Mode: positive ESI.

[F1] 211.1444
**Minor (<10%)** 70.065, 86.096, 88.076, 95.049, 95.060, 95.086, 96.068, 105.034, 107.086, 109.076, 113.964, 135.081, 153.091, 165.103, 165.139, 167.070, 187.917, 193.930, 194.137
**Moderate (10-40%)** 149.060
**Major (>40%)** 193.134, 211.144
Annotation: Likely formula C11H18N2O2 ([M+H]+, ion C11H19N2O2+). It comes off at 113 s.
Possible structures for C11H18N2O2 [M+H]+ (probability): 8-(1H-imidazol-5-yl)octanoic acid, O=C(O)CCCCCCCc1cnc[nH]1: 38%; something else: 62%
Fragment ions: 95.060 C5H7N2+ (C6H12O2 lost); 105.034 C7H5O+ (C4H14N2O lost); 165.139 C10H17N2+ (CH2O2 lost); 193.134 C11H17N2O+ (H2O lost); 211.144 precursor

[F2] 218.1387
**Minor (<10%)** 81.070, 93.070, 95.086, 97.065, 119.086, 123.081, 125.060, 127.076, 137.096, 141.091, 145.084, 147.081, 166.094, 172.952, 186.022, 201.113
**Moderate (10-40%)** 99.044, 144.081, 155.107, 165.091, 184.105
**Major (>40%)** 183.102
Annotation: Likely formula C10H16O4 ([M+NH4]+, ion C10H20NO4+). It comes off at 114 s.
Possible structures for C10H16O4 [M+NH4]+ (probability): 6,9-dioxo-decanoic acid, CC(=O)CCC(=O)CCCCC(=O)O: 17%; something else: 83%
Fragment ions: 95.086 C7H11+ (C3H9NO4 lost); 99.044 C5H7O2+ (C5H13NO2 lost); 123.081 C8H11O+ (C2H9NO3 lost); 125.060 C7H9O2+ (C3H11NO2 lost); 127.076 C7H11O2+ (C3H9NO2 lost); 137.096 C9H13O+ (CH7NO3 lost); 141.091 C8H13O2+ (C2H7NO2 lost); 155.107 C9H15O2+ (CH5NO2 lost); 165.091 C10H13O2+ (2 H2O + NH3 lost); 183.102 C10H15O3+ (H2O + NH3 lost)

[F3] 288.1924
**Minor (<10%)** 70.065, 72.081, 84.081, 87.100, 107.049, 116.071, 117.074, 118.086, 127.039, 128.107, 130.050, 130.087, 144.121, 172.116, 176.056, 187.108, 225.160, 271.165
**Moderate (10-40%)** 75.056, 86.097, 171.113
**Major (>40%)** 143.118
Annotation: Likely formula C13H25N3O4 ([M+H]+, ion C13H26N3O4+). It comes off at 115 s.
Possible structures for C13H25N3O4 [M+H]+ (probability): Gly-Ile-Val, CCC(C)C(NC(=O)CN)C(=O)NC(C(=O)O)C(C)C: 23%; Gly-Leu-Val, CC(C)CC(NC(=O)CN)C(=O)NC(C(=O)O)C(C)C: 7%; something else: 70%
Fragment ions: 72.081 C4H10N+; 75.056 C2H7N2O+; 86.097 C5H12N+; 118.086 C5H12NO2+ (C8H14N2O2 lost); 130.050 C5H8NO3+ (C8H18N2O lost); 143.118 C7H15N2O+ (C6H11NO3 lost); 171.113 C8H15N2O2+ (C5H11NO2 lost); 271.165 C13H23N2O4+ (NH3 lost)

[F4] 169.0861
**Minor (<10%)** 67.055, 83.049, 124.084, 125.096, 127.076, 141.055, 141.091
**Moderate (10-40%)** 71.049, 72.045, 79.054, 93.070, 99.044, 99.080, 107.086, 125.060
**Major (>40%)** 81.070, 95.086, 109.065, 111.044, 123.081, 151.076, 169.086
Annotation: Ion formula C9H13O3+; adduct and structure open. It comes off at 126 s.
Possible structures for C9H12O3 [M+H]+ (probability): 3-methyl-2-(3-oxobutyl)-2H-furan-5-one, CC(=O)CCC1OC(=O)C=C1C: 16%; Epoxyoxophorone, CC1(C)CC(=O)C2OC2(C)C1=O: 4%; 2-(3-oxobutyl)cyclopentane-1,3-dione, CC(=O)CCC1C(=O)CCC1=O: 3%; CC(=O)CCC1=C(C)COC1=O (in silico): 3%; something else: 74%
Fragment ions: 67.055 C5H7+ (C4H6O3 lost); 71.049 C4H7O+ (C5H6O2 lost); 79.054 C6H7+ (C3H6O3 lost); 81.070 C6H9+ (C3H4O3 lost); 83.049 C5H7O+ (C4H6O2 lost); 93.070 C7H9+ (C2H4O3 lost); 95.086 C7H11+ (C2H2O3 lost); 99.044 C5H7O2+ (C4H6O lost); 99.080 C6H11O+ (C3H2O2 lost); 107.086 C8H11+ (CH2O3 lost); 109.065 C7H9O+ (C2H4O2 lost); 111.044 C6H7O2+ (C3H6O lost); 123.081 C8H11O+ (CH2O2 lost); 125.060 C7H9O2+ (C2H4O lost); 125.096 C8H13O+ (CO2 lost); 127.076 C7H11O2+ (C2H2O lost); 141.055 C7H9O3+ (C2H4 lost); 141.091 C8H13O2+ (CO lost); 151.076 C9H11O2+ (H2O lost); 169.086 precursor

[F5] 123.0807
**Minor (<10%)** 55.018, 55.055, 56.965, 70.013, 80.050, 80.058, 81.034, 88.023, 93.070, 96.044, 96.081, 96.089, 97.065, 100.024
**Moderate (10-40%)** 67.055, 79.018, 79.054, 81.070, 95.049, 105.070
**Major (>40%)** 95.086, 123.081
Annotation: Ion formula C8H11O+; adduct and structure open. It comes off at 133 s.
Fragment ions: 55.018 C3H3O+ (C5H8 lost); 55.055 C4H7+ (C4H4O lost); 67.055 C5H7+ (C3H4O lost); 79.018 C5H3O+ (C3H8 lost); 79.054 C6H7+ (C2H4O lost); 81.034 C5H5O+ (C3H6 lost); 81.070 C6H9+ (C2H2O lost); 93.070 C7H9+ (CH2O lost); 95.049 C6H7O+ (C2H4 lost); 95.086 C7H11+ (CO lost); 105.070 C8H9+ (H2O lost); 123.081 precursor

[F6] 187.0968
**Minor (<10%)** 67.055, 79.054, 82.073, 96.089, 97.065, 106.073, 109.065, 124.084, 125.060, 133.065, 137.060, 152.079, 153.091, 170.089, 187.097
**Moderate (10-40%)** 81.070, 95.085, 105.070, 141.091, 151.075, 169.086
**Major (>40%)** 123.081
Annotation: Ion formula C9H15O4+; adduct and structure open. It comes off at 134 s.
Fragment ions: 79.054 C6H7+ (C3H8O4 lost); 81.070 C6H9+ (C3H6O4 lost); 95.085 C7H11+ (C2H4O4 lost); 105.070 C8H9+ (CH6O4 lost); 123.081 C8H11O+ (CH2O2 + H2O lost); 141.091 C8H13O2+ (CH2O2 lost); 151.075 C9H11O2+ (2 H2O lost); 169.086 C9H13O3+ (H2O lost); 187.097 precursor

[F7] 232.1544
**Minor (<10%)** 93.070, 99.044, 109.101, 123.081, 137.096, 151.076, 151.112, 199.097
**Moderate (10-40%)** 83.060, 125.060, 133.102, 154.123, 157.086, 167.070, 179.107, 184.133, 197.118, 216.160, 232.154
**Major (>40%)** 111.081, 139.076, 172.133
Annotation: Ion formula C11H22NO4+; adduct and structure open. It comes off at 135 s.
Fragment ions: 93.070 C7H9+ (C4H13NO4 lost); 99.044 C5H7O2+ (C6H15NO2 lost); 109.101 C8H13+ (C3H9NO4 lost); 111.081 C7H11O+ (C4H11NO3 lost); 123.081 C8H11O+ (C3H11NO3 lost); 125.060 C7H9O2+ (C4H13NO2 lost); 133.102 C10H13+ (CH9NO4 lost); 137.096 C9H13O+ (C2H9NO3 lost); 139.076 C8H11O2+ (C3H11NO2 lost); 151.076 C9H11O2+ (C2H11NO2 lost); 151.112 C10H15O+ (CH7NO3 lost); 154.123 C9H16NO+ (C2H6O3 lost); 157.086 C8H13O3+ (C3H9NO lost); 172.133 C9H18NO2+ (C2H4O2 lost); 179.107 C11H15O2+ (2 H2O + NH3 lost); 184.133 C10H18NO2+ (CH4O2 lost); 197.118 C11H17O3+ (H2O + NH3 lost); 232.154 precursor

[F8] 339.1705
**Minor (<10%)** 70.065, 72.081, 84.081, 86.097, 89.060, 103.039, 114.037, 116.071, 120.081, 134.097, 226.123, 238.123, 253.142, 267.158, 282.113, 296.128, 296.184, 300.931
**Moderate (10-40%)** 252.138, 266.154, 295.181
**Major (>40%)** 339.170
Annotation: Likely formula C20H22N2O3 ([M+H]+, ion C20H23N2O3+). It comes off at 136 s.
Possible structures for C20H22N2O3 [M+H]+ (probability): CCC12C=C(C(=O)O)n3c4c(c5cc(O)ccc53)CCN(CCC1)C42 (in silico): 8%; CCC12C=C(C(=O)O)n3c4c(c5ccc(O)cc53)CCN(CCC1)C42 (in silico): 4%; something else: 88%
Fragment ions: 70.065 C4H8N+; 72.081 C4H10N+; 84.081 C5H10N+; 86.097 C5H12N+; 103.039 C4H7O3+; 116.071 C5H10NO2+; 120.081 C8H10N+; 134.097 C9H12N+; 226.123 C15H16NO+ (C5H7NO2 lost); 238.123 C16H16NO+ (C4H7NO2 lost); 252.138 C17H18NO+ (C3H5NO2 lost); 266.154 C18H20NO+ (C2H3NO2 lost); 282.113 C17H16NO3+ (C3H7N lost); 295.181 C19H23N2O+ (CO2 lost); 296.128 C18H18NO3+ (C2H5N lost); 339.170 precursor

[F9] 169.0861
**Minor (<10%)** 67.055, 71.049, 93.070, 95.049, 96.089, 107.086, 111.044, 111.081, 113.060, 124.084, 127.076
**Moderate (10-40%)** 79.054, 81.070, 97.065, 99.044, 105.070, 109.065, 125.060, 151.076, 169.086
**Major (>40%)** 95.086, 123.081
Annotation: Ion formula C9H13O3+; adduct and structure open. It comes off at 137 s.
Fragment ions: 67.055 C5H7+ (C4H6O3 lost); 71.049 C4H7O+ (C5H6O2 lost); 79.054 C6H7+ (C3H6O3 lost); 81.070 C6H9+ (C3H4O3 lost); 93.070 C7H9+ (C2H4O3 lost); 95.049 C6H7O+ (C3H6O2 lost); 95.086 C7H11+ (C2H2O3 lost); 97.065 C6H9O+ (C3H4O2 lost); 99.044 C5H7O2+ (C4H6O lost); 105.070 C8H9+ (CH2O2 + H2O lost); 107.086 C8H11+ (CH2O3 lost); 109.065 C7H9O+ (C2H4O2 lost); 111.044 C6H7O2+ (C3H6O lost); 111.081 C7H11O+ (C2H2O2 lost); 113.060 C6H9O2+ (C3H4O lost); 123.081 C8H11O+ (CH2O2 lost); 125.060 C7H9O2+ (C2H4O lost); 127.076 C7H11O2+ (C2H2O lost); 151.076 C9H11O2+ (H2O lost); 169.086 precursor

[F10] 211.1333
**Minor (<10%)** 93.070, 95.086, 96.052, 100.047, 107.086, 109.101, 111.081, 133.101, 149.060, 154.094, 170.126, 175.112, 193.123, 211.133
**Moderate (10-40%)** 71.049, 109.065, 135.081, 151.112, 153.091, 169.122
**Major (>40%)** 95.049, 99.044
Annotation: Ion formula C12H19O3+; adduct and structure open. It comes off at 137 s.
Fragment ions: 71.049 C4H7O+ (C8H12O2 lost); 93.070 C7H9+ (C5H10O3 lost); 95.049 C6H7O+ (C6H12O2 lost); 99.044 C5H7O2+ (C7H12O lost); 109.065 C7H9O+ (C5H10O2 lost); 133.101 C10H13+ (C2H6O3 lost); 135.081 C9H11O+ (C3H8O2 lost); 151.112 C10H15O+ (C2H4O2 lost); 153.091 C9H13O2+ (C3H6O lost); 169.122 C10H17O2+ (C2H2O lost); 211.133 precursor

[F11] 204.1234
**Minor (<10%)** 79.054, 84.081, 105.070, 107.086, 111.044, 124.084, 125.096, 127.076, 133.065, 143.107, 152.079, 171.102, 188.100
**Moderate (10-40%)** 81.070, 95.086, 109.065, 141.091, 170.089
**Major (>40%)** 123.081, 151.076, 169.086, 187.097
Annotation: Ion formula C9H18NO4+; adduct and structure open. It comes off at 138 s.
Fragment ions: 79.054 C6H7+ (C3H11NO4 lost); 81.070 C6H9+ (C3H9NO4 lost); 95.086 C7H11+ (C2H7NO4 lost); 105.070 C8H9+ (CH9NO4 lost); 109.065 C7H9O+ (C2H9NO3 lost); 123.081 C8H11O+ (CH7NO3 lost); 141.091 C8H13O2+ (CH5NO2 lost); 143.107 C8H15O2+ (CH3NO2 lost); 151.076 C9H11O2+ (2 H2O + NH3 lost); 169.086 C9H13O3+ (H2O + NH3 lost); 187.097 C9H15O4+ (NH3 lost)

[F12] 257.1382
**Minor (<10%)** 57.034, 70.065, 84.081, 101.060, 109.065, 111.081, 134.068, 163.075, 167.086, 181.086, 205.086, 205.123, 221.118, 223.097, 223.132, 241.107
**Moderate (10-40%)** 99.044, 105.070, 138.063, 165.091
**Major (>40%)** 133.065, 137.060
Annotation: Likely formula C13H20O5 ([M+H]+, ion C13H21O5+). It comes off at 144 s.
Possible structures for C13H20O5 [M+H]+ (probability): 2-[4-(3-Hydroxypropyl)-2-methoxyphenoxy]-1,3-propanediol, COc1cc(CCCO)ccc1OC(CO)CO: 18%; something else: 82%
Fragment ions: 57.034 C3H5O+; 99.044 C5H7O2+ (C8H14O3 lost); 101.060 C5H9O2+ (C8H12O3 lost); 105.070 C8H9+ (C5H12O5 lost); 109.065 C7H9O+ (C6H12O4 lost); 111.081 C7H11O+ (C6H10O4 lost); 133.065 C9H9O+ (C4H12O4 lost); 137.060 C8H9O2+ (C5H12O3 lost); 163.075 C10H11O2+ (C3H10O3 lost); 165.091 C10H13O2+ (C3H8O3 lost); 167.086 C13H11+ (H10O5 lost); 181.086 C10H13O3+ (C3H8O2 lost); 205.086 C12H13O3+ (CH8O2 lost); 221.118 C13H17O3+ (2 H2O lost); 223.097 C12H15O4+ (CH6O lost); 241.107 C12H17O5+ (CH4 lost)

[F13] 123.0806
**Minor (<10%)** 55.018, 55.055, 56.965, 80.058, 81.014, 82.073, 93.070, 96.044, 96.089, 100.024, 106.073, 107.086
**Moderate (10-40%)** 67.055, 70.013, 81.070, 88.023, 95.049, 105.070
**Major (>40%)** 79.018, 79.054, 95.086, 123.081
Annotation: Ion formula C8H11O+; adduct and structure open. It comes off at 146 s.
Fragment ions: 55.055 C4H7+ (C4H4O lost); 67.055 C5H7+ (C3H4O lost); 79.018 C5H3O+ (C3H8 lost); 79.054 C6H7+ (C2H4O lost); 81.070 C6H9+ (C2H2O lost); 93.070 C7H9+ (CH2O lost); 95.049 C6H7O+ (C2H4 lost); 95.086 C7H11+ (CO lost); 105.070 C8H9+ (H2O lost); 123.081 precursor

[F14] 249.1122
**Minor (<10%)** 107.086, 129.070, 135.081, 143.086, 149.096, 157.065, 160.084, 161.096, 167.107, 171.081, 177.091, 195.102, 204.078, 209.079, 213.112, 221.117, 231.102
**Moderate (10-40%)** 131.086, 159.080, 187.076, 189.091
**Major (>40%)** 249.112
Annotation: Ion formula C14H17O4+; adduct and structure open. It comes off at 147 s.
Fragment ions: 107.086 C8H11+ (C6H6O4 lost); 129.070 C10H9+ (C4H8O4 lost); 131.086 C10H11+ (C4H6O4 lost); 135.081 C9H11O+ (C5H6O3 lost); 143.086 C11H11+ (C3H6O4 lost); 149.096 C10H13O+ (C4H4O3 lost); 157.065 C11H9O+ (C3H8O3 lost); 159.080 C11H11O+ (C3H6O3 lost); 161.096 C11H13O+ (C3H4O3 lost); 167.107 C10H15O2+ (C4H2O2 lost); 171.081 C12H11O+ (C2H6O3 lost); 177.091 C11H13O2+ (C3H4O2 lost); 187.076 C12H11O2+ (C2H6O2 lost); 189.091 C12H13O2+ (C2H4O2 lost); 195.102 C11H15O3+ (C3H2O lost); 204.078 C12H12O3+•; 221.117 C13H17O3+ (CO lost); 231.102 C14H15O3+ (H2O lost); 249.112 precursor

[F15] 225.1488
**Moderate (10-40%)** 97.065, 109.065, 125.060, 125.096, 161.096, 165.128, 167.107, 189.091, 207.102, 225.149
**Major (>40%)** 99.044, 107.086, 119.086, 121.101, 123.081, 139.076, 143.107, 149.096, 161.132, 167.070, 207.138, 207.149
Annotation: Ion formula C13H21O3+; adduct and structure open. It comes off at 150 s.
Fragment ions: 97.065 C6H9O+ (C7H12O2 lost); 99.044 C5H7O2+ (C8H14O lost); 107.086 C8H11+ (C5H10O3 lost); 109.065 C7H9O+ (C6H12O2 lost); 119.086 C9H11+ (C4H10O3 lost); 121.101 C9H13+ (C4H8O3 lost); 123.081 C8H11O+ (C5H10O2 lost); 125.060 C7H9O2+ (C6H12O lost); 125.096 C8H13O+ (C5H8O2 lost); 139.076 C8H11O2+ (C5H10O lost); 143.107 C8H15O2+ (C5H6O lost); 149.096 C10H13O+ (C3H8O2 lost); 161.096 C11H13O+ (C2H8O2 lost); 161.132 C12H17+ (CH2O2 + H2O lost); 165.128 C11H17O+ (C2H4O2 lost); 167.070 C9H11O3+ (C4H10 lost); 167.107 C10H15O2+ (C3H6O lost); 207.138 C13H19O2+ (H2O lost); 225.149 precursor

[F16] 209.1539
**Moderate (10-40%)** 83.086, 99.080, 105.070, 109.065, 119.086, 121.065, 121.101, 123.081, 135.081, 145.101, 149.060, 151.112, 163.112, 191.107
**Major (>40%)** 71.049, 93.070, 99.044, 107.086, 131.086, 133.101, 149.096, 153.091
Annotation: Ion formula C13H21O2+; adduct and structure open. It comes off at 151 s.
Fragment ions: 71.049 C4H7O+ (C9H14O lost); 83.086 C6H11+ (C7H10O2 lost); 93.070 C7H9+ (C6H12O2 lost); 99.044 C5H7O2+ (C8H14 lost); 99.080 C6H11O+ (C7H10O lost); 105.070 C8H9+ (C5H12O2 lost); 107.086 C8H11+ (C5H10O2 lost); 109.065 C7H9O+ (C6H12O lost); 119.086 C9H11+ (C4H10O2 lost); 121.065 C8H9O+ (C5H12O lost); 121.101 C9H13+ (C4H8O2 lost); 123.081 C8H11O+ (C5H10O lost); 131.086 C10H11+ (C3H10O2 lost); 133.101 C10H13+ (C3H8O2 lost); 135.081 C9H11O+ (C4H10O lost); 145.101 C11H13+ (C2H8O2 lost); 149.096 C10H13O+ (C3H8O lost); 151.112 C10H15O+ (C3H6O lost); 153.091 C9H13O2+ (C4H8 lost); 163.112 C11H15O+ (C2H6O lost)

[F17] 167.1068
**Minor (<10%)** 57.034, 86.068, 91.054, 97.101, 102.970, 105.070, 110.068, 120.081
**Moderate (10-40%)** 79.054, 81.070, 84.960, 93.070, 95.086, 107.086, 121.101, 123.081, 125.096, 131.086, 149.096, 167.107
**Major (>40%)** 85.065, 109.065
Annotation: Ion formula C10H15O2+; adduct and structure open. It comes off at 154 s.
Fragment ions: 79.054 C6H7+ (C4H8O2 lost); 81.070 C6H9+ (C4H6O2 lost); 85.065 C5H9O+ (C5H6O lost); 91.054 C7H7+ (C3H8O2 lost); 93.070 C7H9+ (C3H6O2 lost); 95.086 C7H11+ (C3H4O2 lost); 97.101 C7H13+ (C3H2O2 lost); 105.070 C8H9+ (C2H6O2 lost); 107.086 C8H11+ (C2H4O2 lost); 109.065 C7H9O+ (C3H6O lost); 121.101 C9H13+ (CH2O2 lost); 123.081 C8H11O+ (C2H4O lost); 125.096 C8H13O+ (C2H2O lost); 131.086 C10H11+ (2 H2O lost); 149.096 C10H13O+ (H2O lost); 167.107 precursor

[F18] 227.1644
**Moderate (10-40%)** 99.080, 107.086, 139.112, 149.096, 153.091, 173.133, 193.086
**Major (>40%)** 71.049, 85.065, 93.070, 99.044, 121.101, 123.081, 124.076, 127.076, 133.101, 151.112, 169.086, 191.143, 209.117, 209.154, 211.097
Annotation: Ion formula C13H23O3+; adduct and structure open. It comes off at 155 s.
Fragment ions: 71.049 C4H7O+ (C9H16O2 lost); 85.065 C5H9O+ (C8H14O2 lost); 93.070 C7H9+ (C6H14O3 lost); 99.044 C5H7O2+ (C8H16O lost); 99.080 C6H11O+ (C7H12O2 lost); 107.086 C8H11+ (C5H12O3 lost); 121.101 C9H13+ (C4H10O3 lost); 123.081 C8H11O+ (C5H12O2 lost); 127.076 C7H11O2+ (C6H12O lost); 133.101 C10H13+ (C3H10O3 lost); 139.112 C9H15O+ (C4H8O2 lost); 149.096 C10H13O+ (C3H10O2 lost); 151.112 C10H15O+ (C3H8O2 lost); 153.091 C9H13O2+ (C4H10O lost); 169.086 C9H13O3+ (C4H10 lost); 173.133 C13H17+ (3 H2O lost); 191.143 C13H19O+ (2 H2O lost); 209.154 C13H21O2+ (H2O lost)

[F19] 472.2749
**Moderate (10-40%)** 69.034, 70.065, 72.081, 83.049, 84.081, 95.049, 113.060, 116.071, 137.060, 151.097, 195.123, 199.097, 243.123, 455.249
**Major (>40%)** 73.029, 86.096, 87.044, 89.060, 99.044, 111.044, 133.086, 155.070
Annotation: Ion formula C20H42NO11+; adduct and structure open. It comes off at 155 s.
Fragment ions: 69.034 C4H5O+; 73.029 C3H5O2+; 83.049 C5H7O+; 87.044 C4H7O2+; 89.060 C4H9O2+; 95.049 C6H7O+; 99.044 C5H7O2+; 111.044 C6H7O2+; 113.060 C6H9O2+; 133.086 C6H13O3+; 137.060 C8H9O2+; 151.097 C6H15O4+; 155.070 C8H11O3+; 195.123 C8H19O5+; 199.097 C10H15O4+; 243.123 C12H19O5+; 455.249 C20H39O11+ (NH3 lost)

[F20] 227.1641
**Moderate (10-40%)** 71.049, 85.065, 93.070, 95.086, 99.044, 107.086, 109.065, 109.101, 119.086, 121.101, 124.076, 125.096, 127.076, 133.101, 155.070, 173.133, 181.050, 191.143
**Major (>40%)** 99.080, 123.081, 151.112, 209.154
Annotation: Ion formula C13H23O3+; adduct and structure open. It comes off at 165 s.
Fragment ions: 71.049 C4H7O+ (C9H16O2 lost); 85.065 C5H9O+ (C8H14O2 lost); 93.070 C7H9+ (C6H14O3 lost); 95.086 C7H11+ (C6H12O3 lost); 99.044 C5H7O2+ (C8H16O lost); 99.080 C6H11O+ (C7H12O2 lost); 107.086 C8H11+ (C5H12O3 lost); 109.065 C7H9O+ (C6H14O2 lost); 109.101 C8H13+ (C5H10O3 lost); 119.086 C9H11+ (C4H12O3 lost); 121.101 C9H13+ (C4H10O3 lost); 123.081 C8H11O+ (C5H12O2 lost); 125.096 C8H13O+ (C5H10O2 lost); 127.076 C7H11O2+ (C6H12O lost); 133.101 C10H13+ (C3H10O3 lost); 151.112 C10H15O+ (C3H8O2 lost); 155.070 C8H11O3+ (C5H12 lost); 173.133 C13H17+ (3 H2O lost); 191.143 C13H19O+ (2 H2O lost); 209.154 C13H21O2+ (H2O lost)

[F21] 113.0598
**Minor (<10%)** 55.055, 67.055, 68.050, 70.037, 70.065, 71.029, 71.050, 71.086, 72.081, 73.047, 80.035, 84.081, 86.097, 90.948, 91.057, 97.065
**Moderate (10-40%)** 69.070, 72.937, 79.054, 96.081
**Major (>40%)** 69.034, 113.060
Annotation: Ion formula C6H9O2+; adduct and structure open. It comes off at 166 s.
Possible structures for C6H10O3 [M+H-H2O]+ (probability): (Hydroxyethyl)methacrylate, C=C(C)C(=O)OCCO: 41%; something else: 59%
Fragment ions: 69.034 C4H5O+ (C2H4O lost); 69.070 C5H9+ (CO2 lost); 113.060 precursor

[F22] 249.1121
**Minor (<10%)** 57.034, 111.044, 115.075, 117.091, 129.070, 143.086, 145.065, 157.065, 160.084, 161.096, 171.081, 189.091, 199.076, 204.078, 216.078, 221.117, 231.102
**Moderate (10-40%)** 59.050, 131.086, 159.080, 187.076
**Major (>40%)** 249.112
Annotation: Ion formula C14H17O4+; adduct and structure open. It comes off at 170 s.
Fragment ions: 57.034 C3H5O+ (C11H12O3 lost); 59.050 C3H7O+ (C11H10O3 lost); 111.044 C6H7O2+ (C8H10O2 lost); 115.075 C6H11O2+ (C8H6O2 lost); 117.091 C6H13O2+ (C8H4O2 lost); 129.070 C10H9+ (C4H8O4 lost); 131.086 C10H11+ (C4H6O4 lost); 143.086 C11H11+ (C3H6O4 lost); 145.065 C10H9O+ (C4H8O3 lost); 157.065 C11H9O+ (C3H8O3 lost); 159.080 C11H11O+ (C3H6O3 lost); 161.096 C11H13O+ (C3H4O3 lost); 171.081 C12H11O+ (C2H6O3 lost); 187.076 C12H11O2+ (C2H6O2 lost); 189.091 C12H13O2+ (C2H4O2 lost); 199.076 C13H11O2+ (CH6O2 lost); 204.078 C12H12O3+•; 216.078 C13H12O3+•; 221.117 C13H17O3+ (CO lost); 231.102 C14H15O3+ (H2O lost); 249.112 precursor

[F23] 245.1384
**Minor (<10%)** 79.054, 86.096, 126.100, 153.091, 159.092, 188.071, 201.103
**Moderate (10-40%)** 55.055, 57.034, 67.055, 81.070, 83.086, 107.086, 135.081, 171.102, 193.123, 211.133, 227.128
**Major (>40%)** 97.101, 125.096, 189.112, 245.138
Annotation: Level 3: related to the [M+H]+ ion of Diethyl 2-methyl-3-oxosuccinate, CCOC(=O)C(=O)C(C)C(=O)OCC, with +C3H6 (+42.0470 Da). Ion C12H21O5+, neutral C12H20O5. The formula is firmer than the structure. It comes off at 171 s.
Fragment ions: 55.055 C4H7+ (C8H14O5 lost); 57.034 C3H5O+ (C9H16O4 lost); 67.055 C5H7+ (C7H14O5 lost); 79.054 C6H7+ (C6H14O5 lost); 81.070 C6H9+ (C6H12O5 lost); 83.086 C6H11+ (C6H10O5 lost); 97.101 C7H13+ (C5H8O5 lost); 107.086 C8H11+ (C4H10O5 lost); 125.096 C8H13O+ (C4H8O4 lost); 135.081 C9H11O+ (C3H10O4 lost); 153.091 C9H13O2+ (C3H8O3 lost); 171.102 C9H15O3+ (C3H6O2 lost); 189.112 C9H17O4+ (C3H4O lost); 245.138 precursor

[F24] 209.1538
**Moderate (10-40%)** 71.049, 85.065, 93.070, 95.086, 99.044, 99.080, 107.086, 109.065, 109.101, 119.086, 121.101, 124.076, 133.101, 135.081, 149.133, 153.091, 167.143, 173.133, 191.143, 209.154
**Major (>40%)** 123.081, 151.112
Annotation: Ion formula C13H21O2+; adduct and structure open. It comes off at 173 s.
Fragment ions: 71.049 C4H7O+ (C9H14O lost); 85.065 C5H9O+ (C8H12O lost); 93.070 C7H9+ (C6H12O2 lost); 95.086 C7H11+ (C6H10O2 lost); 99.044 C5H7O2+ (C8H14 lost); 99.080 C6H11O+ (C7H10O lost); 107.086 C8H11+ (C5H10O2 lost); 109.065 C7H9O+ (C6H12O lost); 109.101 C8H13+ (C5H8O2 lost); 119.086 C9H11+ (C4H10O2 lost); 121.101 C9H13+ (C4H8O2 lost); 123.081 C8H11O+ (C5H10O lost); 133.101 C10H13+ (C3H8O2 lost); 135.081 C9H11O+ (C4H10O lost); 149.133 C11H17+ (C2H4O2 lost); 151.112 C10H15O+ (C3H6O lost); 153.091 C9H13O2+ (C4H8 lost); 167.143 C11H19O+ (C2H2O lost); 173.133 C13H17+ (2 H2O lost); 191.143 C13H19O+ (H2O lost); 209.154 precursor

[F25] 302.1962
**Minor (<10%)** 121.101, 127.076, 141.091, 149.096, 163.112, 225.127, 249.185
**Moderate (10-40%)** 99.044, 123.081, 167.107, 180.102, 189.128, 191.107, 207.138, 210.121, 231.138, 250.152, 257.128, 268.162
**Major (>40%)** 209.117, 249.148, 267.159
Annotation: Likely formula C15H24O5 ([M+NH4]+, ion C15H28NO5+). It comes off at 184 s.
Fragment ions: 99.044 C5H7O2+; 121.101 C9H13+ (C6H15NO5 lost); 123.081 C8H11O+ (C7H17NO4 lost); 127.076 C7H11O2+ (C8H17NO3 lost); 141.091 C8H13O2+ (C7H15NO3 lost); 149.096 C10H13O+ (C5H15NO4 lost); 163.112 C11H15O+ (C4H13NO4 lost); 167.107 C10H15O2+ (C5H13NO3 lost); 189.128 C13H17O+ (C2H11NO4 lost); 191.107 C12H15O2+ (C3H13NO3 lost); 207.138 C13H19O2+ (C2H9NO3 lost); 209.117 C12H17O3+ (C3H11NO2 lost); 231.138 C15H19O2+ (H9NO3 lost); 249.148 C15H21O3+ (2 H2O + NH3 lost); 267.159 C15H23O4+ (H2O + NH3 lost)

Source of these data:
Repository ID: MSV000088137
